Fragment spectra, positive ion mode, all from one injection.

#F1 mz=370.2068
> 50 % at m/z 89.060 [C4H9O2+], 133.086, 239.149 [C10H23O6+], 370.205 [C15H32NO9+ precursor].
15–50 % at m/z 68.050 [C4H6N+], 86.060 [C4H8NO+], 86.096 [C5H12N+], 87.044 [C4H7O2+], 114.055 [C5H8NO2+], 132.065 [C5H10NO3+], 132.102 [C6H14NO2+], 352.196 [C15H30NO8+ loss of H2O].
4–15 % at m/z 114.091 [C6H12NO+], 118.086 [C5H12NO2+], 131.118, 151.097 [C6H15O4+], 177.112 [C8H17O4+], 324.202 [C14H30NO7+ loss of CH2O2].
Result: C15H32NO9+; most likely C15H31NO9 as [M+H]+. No structure assigned. Likely class: Carboxylic acids and derivatives. (p = 0.97). RT 0.6 min.

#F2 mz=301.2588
> 50 % at m/z 89.060, 100.076 [C5H10NO+], 114.091 [C6H12NO+], 171.149 [C9H19N2O+], 185.165 [C10H21N2O+].
15–50 % at m/z 102.091 [C5H12NO+], 133.086, 283.175, 301.259 [C15H33N4O2+ precursor].
4–15 % at m/z 71.049 [C4H7O+], 72.081 [C4H10N+], 84.081 [C5H10N+], 86.096 [C5H12N+], 87.044 [C4H7O2+], 123.117 [C9H15+], 134.090, 177.112, 283.248 [C15H31N4O+ loss of H2O].
Result: C15H33N4O2+; most likely C15H32N4O2 as [M+H]+. No structure assigned. (p = 0.93). RT 0.9 min.

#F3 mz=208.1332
> 50 % at m/z 121.065 [C8H9O+ loss of C4H9NO], 184.969.
15–50 % at m/z 59.050 [C3H7O+], 84.960, 86.096 [C5H12N+], 89.060, 103.075 [C5H11O2+], 112.076 [C6H10NO+ loss of C6H8O], 149.060 [C9H9O2+ loss of C3H9N], 190.075, 191.106 [C12H15O2+ loss of NH3], 203.938, 208.133 [C12H18NO2+ precursor].
4–15 % at m/z 56.965, 72.081 [C4H10N+], 148.066, 174.985, 185.928.
Result: The ion is C12H18NO2+. (p = 0.97). RT 1.0 min.

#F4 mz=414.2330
> 50 % at m/z 89.060 [C4H9O2+], 132.065 [C5H10NO3+], 414.231 [C17H36NO10+ precursor].
15–50 % at m/z 68.050 [C4H6N+], 86.060 [C4H8NO+], 87.044 [C4H7O2+], 114.055 [C5H8NO2+], 118.086 [C5H12NO2+], 133.086.
4–15 % at m/z 70.065 [C4H8N+], 101.059 [C5H9O2+], 131.070 [C6H11O3+], 177.112 [C8H17O4+], 202.085 [C12H12NO2+], 368.227 [C16H34NO8+ loss of CH2O2], 368.873, 396.224 [C17H34NO9+ loss of H2O].
≤ 4 % at m/z 395.143.
Result: Tentative composition C17H36NO10+. (p = 0.56). RT 1.0 min.

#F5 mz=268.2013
> 50 % at m/z 268.201 [C14H26N3O2+ precursor].
15–50 % at m/z 72.081 [C4H10N+], 86.096 [C5H12N+], 183.113 [C9H15N2O2+ loss of C5H11N], 197.128 [C10H17N2O2+ loss of C4H9N].
4–15 % at m/z 97.076 [C5H9N2+], 101.060 [C5H9O2+], 121.065 [C8H9O+], 164.107 [C10H14NO+], 169.097 [C8H13N2O2+ loss of C6H13N].
≤ 4 % at m/z 55.055 [C4H7+], 87.044 [C4H7O2+], 89.060, 111.091 [C6H11N2+], 116.071 [C5H10NO2+], 130.086 [C6H12NO2+], 198.131, 250.191 [C14H24N3O+ loss of H2O].
Result: Tentative composition C14H26N3O2+. (p = 0.74). RT 1.0 min.

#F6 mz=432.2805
> 50 % at m/z 89.060 [C4H9O2+], 133.086.
15–50 % at m/z 86.097, 177.112 [C8H17O4+], 187.086, 290.112, 302.112.
4–15 % at m/z 157.076, 169.076, 197.071, 261.130, 358.177, 415.198, 415.254 [C18H39O10+ loss of NH3].
≤ 4 % at m/z 87.044, 98.096, 186.105, 259.116.
Result: The ion is C18H42NO10+. Likely class: Organooxygen compounds. (p = 1.00). RT 1.0 min.

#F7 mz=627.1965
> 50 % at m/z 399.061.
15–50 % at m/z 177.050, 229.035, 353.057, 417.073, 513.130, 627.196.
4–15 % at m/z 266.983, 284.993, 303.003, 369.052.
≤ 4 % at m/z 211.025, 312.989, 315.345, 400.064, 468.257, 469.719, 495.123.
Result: C32H33F2N2O7S+ fits the precursor and fragments; [M+H]+ of C32H32F2N2O7S. Structure not assigned. RT 1.6 min.

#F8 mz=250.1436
> 50 % at m/z 204.138 [C13H18NO+ loss of CH2O2], 250.143 [C14H20NO3+ precursor].
15–50 % at m/z 56.965, 119.073 [C8H9N+•], 133.026, 181.055, 190.060, 199.065.
4–15 % at m/z 69.070 [C5H9+], 84.081 [C5H10N+], 87.044 [C4H7O2+], 97.065 [C6H9O+], 105.070 [C8H9+], 113.060 [C6H9O2+], 130.086 [C6H12NO2+], 186.127 [C13H16N+ loss of CH2O2 + H2O], 189.043, 193.945.
Result: The ion is C14H20NO3+. (p = 1.00). RT 1.7 min.

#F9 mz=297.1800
> 50 % at m/z 297.180 [C15H25N2O4+ precursor].
15–50 % at m/z 103.039 [C4H7O3+].
4–15 % at m/z 87.044 [C4H7O2+], 89.060, 97.076 [C5H9N2+], 111.092 [C6H11N2+], 133.086, 197.128 [C10H17N2O2+], 211.144 [C11H19N2O2+ loss of C4H6O2].
≤ 4 % at m/z 55.055 [C4H7+], 59.050 [C3H7O+], 83.049 [C5H7O+], 101.060 [C5H9O2+], 103.075 [C5H11O2+], 131.070 [C6H11O3+], 147.065 [C6H11O4+], 175.096 [C8H15O4+], 177.112.
Result: Tentative composition C15H25N2O4+. Another ion of the same compound would help confirm this. (p = 0.66). RT 1.7 min.

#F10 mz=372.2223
> 50 % at m/z 89.060 [C4H9O2+], 103.039 [C4H7O3+], 133.086, 178.086 [C10H12NO2+].
15–50 % at m/z 87.044 [C4H7O2+], 147.065 [C6H11O4+].
4–15 % at m/z 73.029 [C3H5O2+], 103.075 [C5H11O2+], 131.070 [C6H11O3+], 161.059 [C10H9O2+], 177.112 [C8H17O4+], 191.092 [C8H15O5+], 207.123 [C9H19O5+], 229.036, 235.118, 327.201 [C14H31O8+ loss of CH3NO], 341.180 [C14H29O9+ loss of CH5N], 344.109.
Result: The ion is C15H34NO9+. (p = 0.95). RT 1.8 min.

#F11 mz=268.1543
> 50 % at m/z 250.144 [C14H20NO3+ loss of H2O].
15–50 % at m/z 72.081 [C4H10N+], 105.070 [C8H9+], 197.128.
4–15 % at m/z 73.029 [C3H5O2+], 86.096 [C5H12N+], 87.044 [C4H7O2+], 89.060, 96.081 [C6H10N+], 97.076, 113.964, 133.086, 134.096 [C9H12N+], 209.129, 232.133 [C14H18NO2+ loss of 2 H2O], 244.937, 251.148, 268.154 [C14H22NO4+ precursor].
Result: The ion is C14H22NO4+. (p = 0.97). RT 1.8 min.

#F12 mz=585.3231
> 50 % at m/z 70.065 [C4H8N+], 217.118, 314.170 [C14H24N3O5+].
15–50 % at m/z 171.113 [C8H15N2O2+], 385.208 [C17H29N4O6+].
4–15 % at m/z 98.060 [C5H8NO+], 126.055 [C6H8NO2+], 143.118 [C7H15N2O+], 191.103, 195.113 [C10H15N2O2+], 199.108 [C9H15N2O3+], 288.156 [C12H22N3O5+].
≤ 4 % at m/z 74.060, 315.175, 319.020, 350.028, 415.218, 579.003.
Result: C26H45N6O9+; most likely C26H44N6O9 as [M+H]+. No structure assigned. Likely class: Polypeptides. (p = 0.98). RT 2.0 min.

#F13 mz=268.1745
> 50 % at m/z 89.060 [C4H9O2+], 131.070 [C6H11O3+].
15–50 % at m/z 87.044 [C4H7O2+], 103.039 [C4H7O3+], 133.086, 175.096 [C8H15O4+ loss of C3H11NO2].
4–15 % at m/z 59.050 [C3H7O+], 96.081, 103.075 [C5H11O2+], 131.974, 149.985, 165.112 [C7H17O4+], 173.001, 177.112 [C8H17O4+ loss of C3H9NO2], 183.078, 198.112 [C10H16NO3+ loss of CH10O3], 251.149 [C11H23O6+ loss of NH3], 268.175 [C11H26NO6+ precursor].
Result: C11H26NO6+; most likely C11H22O6 as [M+NH4]+. No structure assigned. (p = 0.91). RT 2.1 min.
Ranked candidates for C11H22O6 [M+NH4]+: COCCOCCOCCOCCOCC=O: 21%; methyl 3-[2-[2-(2-methoxyethoxy)ethoxy]ethoxy]propanoate, COCCOCCOCCOCCC(=O)OC: 14%; something else: 65%

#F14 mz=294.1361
> 50 % at m/z 152.038 [C4H10NO3S+].
15–50 % at m/z 56.050 [C3H6N+], 74.024 [C2H4NO2+], 102.055 [C4H8NO2+], 106.032 [C3H8NOS+].
4–15 % at m/z 88.022 [C3H6NS+], 89.006 [C3H5OS+], 97.101 [C7H13+], 123.080 [C8H11O+], 125.096 [C8H13O+], 134.027 [C4H8NO2S+], 135.011 [C4H7O3S+], 141.091 [C8H13O2+], 159.084 [C8H15OS+], 177.022 [C6H9O4S+], 203.110 [C10H19O2S+ loss of C2H5NO3], 294.137 [C12H24NO5S+ precursor].
≤ 4 % at m/z 183.078.
Result: The ion is C12H24NO5S+. Likely class: Carboxylic acids and derivatives. (p = 0.97). RT 2.3 min.

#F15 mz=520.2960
> 50 % at m/z 89.060 [C4H9O2+], 133.086.
15–50 % at m/z 177.112 [C8H17O4+], 371.228 [C16H35O9+].
4–15 % at m/z 87.044 [C4H7O2+].
≤ 4 % at m/z 69.034, 73.029, 90.063, 107.070, 131.070, 134.089, 203.091, 221.138, 239.149, 283.175, 327.201, 372.231, 447.346.
Result: C21H46NO13+; most likely C21H42O13 as [M+NH4]+. No structure assigned. Likely class: Organooxygen compounds. (p = 0.93). RT 2.5 min.
Ranked candidates for C21H42O13 [M+NH4]+: OCCOCCOCCOCCOCCOCCOCCOCCOC1OCC(O)C(O)C1O (in silico): 10%; OCCOCCOCCOCCOCCOCCOCCOCCOC1OC(CO)C(O)C1O (in silico): 5%; something else: 85%

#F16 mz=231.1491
> 50 % at m/z 111.092 [C6H11N2+], 121.065 [C8H9O+], 231.149 [C14H19N2O+ precursor].
≤ 4 % at m/z 70.065, 72.081, 84.960, 91.054, 93.070 [C7H9+], 103.054, 112.095, 122.068, 175.955, 203.022, 208.955.
Result: The ion is C14H19N2O+. (p = 0.99). RT 2.5 min.

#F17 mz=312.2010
> 50 % at m/z 87.044 [C4H7O2+], 89.060 [C4H9O2+], 312.199 [C13H30NO7+ precursor].
15–50 % at m/z 111.092, 120.081, 131.070 [C6H11O3+], 133.086, 211.144.
4–15 % at m/z 55.055 [C4H7+], 59.050 [C3H7O+], 73.029 [C3H5O2+], 101.060 [C5H9O2+], 103.075 [C5H11O2+], 166.086 [C9H12NO2+], 175.096, 177.112 [C8H17O4+], 212.147, 267.180 [C12H27O6+ loss of CH3NO].
Result: The ion is C13H30NO7+. (p = 1.00). RT 2.5 min.

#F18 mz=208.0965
> 50 % at m/z 120.081 [C8H10N+ phenylalanine immonium].
15–50 % at m/z 84.960, 166.086 [C9H12NO2+ loss of C2H2O], 184.969.
4–15 % at m/z 143.997, 162.091 [C10H12NO+ loss of CH2O2], 174.985.
≤ 4 % at m/z 56.965, 102.970, 112.076, 120.981, 121.065, 121.084, 125.986, 131.049, 149.060, 185.969, 208.098 [C11H14NO3+ precursor].
Result: N-acetylphenylalanine, CC(=O)NC(Cc1ccccc1)C(=O)O; C11H13NO3, [M+H]+. No standard was run. Likely class: Carboxylic acids and derivatives. (p = 0.91). RT 2.6 min.
Ranked candidates for C11H13NO3 [M+H]+: N-acetylphenylalanine, CC(=O)NC(Cc1ccccc1)C(=O)O: 91%; something else: 9%

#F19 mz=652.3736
> 50 % at m/z 89.060 [C4H9O2+], 133.086.
4–15 % at m/z 87.044 [C4H7O2+], 131.070 [C6H11O3+], 177.112 [C8H17O4+], 503.307 [C22H47O12+].
≤ 4 % at m/z 73.065, 107.070, 130.086, 134.089, 175.097, 221.139, 283.176, 447.346.
Result: C27H58NO16+; most likely C27H54O16 as [M+NH4]+. No structure assigned. Likely class: Organooxygen compounds. (p = 0.96). RT 2.8 min.
Ranked candidates for C27H54O16 [M+NH4]+: OCCOCCOCCOCCOCCOCCOCCOCCOCCOCCOCCOC1OCC(O)C(O)C1O (in silico): 13%; OCCOCCOCCOCCOCCOCCOCCOCCOCCOCCOCCOC1OC(CO)C(O)C1O (in silico): 3%; COC(=O)C(O)C(O)COCCOCCOCCOCCOCCOCCOCCOCCOCCOCCOCCO (in silico): 3%; something else: 81%

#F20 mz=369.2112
> 50 % at m/z 87.044 [C4H7O2+].
15–50 % at m/z 89.060 [C4H9O2+].
4–15 % at m/z 103.039 [C4H7O3+], 133.086, 290.103.
≤ 4 % at m/z 70.065, 88.048, 110.071, 115.075, 131.070, 177.112, 213.124, 268.091.
Result: C16H33O9+; most likely C16H32O9 as [M+H]+. No structure assigned. (p = 0.98). RT 2.8 min.
Ranked candidates for C16H32O9 [M+H]+: CC(=O)OCCOCCOCCOCCOCCOCCOCCO (in silico): 13%; OCCOCCOCCOC=COCCOCCOCCOCCO (in silico): 3%; something else: 84%

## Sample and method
Organism or sample type: Homo sapiens
Acquired on: Q Exactive
Study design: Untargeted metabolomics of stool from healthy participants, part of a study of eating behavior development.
Material: stool
Method: C18 RP-UHPLC, Q Exactive, positive mode
Extract: ethanol-water (9:1)
Clinical group: healthy
Dataset: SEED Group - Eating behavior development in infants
